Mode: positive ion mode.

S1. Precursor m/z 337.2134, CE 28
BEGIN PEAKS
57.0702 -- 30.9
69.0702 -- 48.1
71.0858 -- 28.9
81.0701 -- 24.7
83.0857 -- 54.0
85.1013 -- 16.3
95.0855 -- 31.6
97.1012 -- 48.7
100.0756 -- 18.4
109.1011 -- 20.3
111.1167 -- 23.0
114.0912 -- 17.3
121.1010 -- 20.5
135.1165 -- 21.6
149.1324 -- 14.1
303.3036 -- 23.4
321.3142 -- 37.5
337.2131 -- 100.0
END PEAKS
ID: Ion formula C18H34KO3+; adduct and structure open. Another ion of the same compound would help confirm this. (p = 0.96).
Peak assignments: 337.2131 = precursor; 149.1324 = C11H17+ loss of C7H17KO3; 135.1165 = C10H15+; 121.1010 = C9H13+; 111.1167 = C8H15+; 109.1011 = C8H13+; 97.1012 = C7H13+; 95.0855 = C7H11+; 85.1013 = C6H13+; 83.0857 = C6H11+; 81.0701 = C6H9+; 71.0858 = C5H11+; 69.0702 = C5H9+; 57.0702 = C4H9+
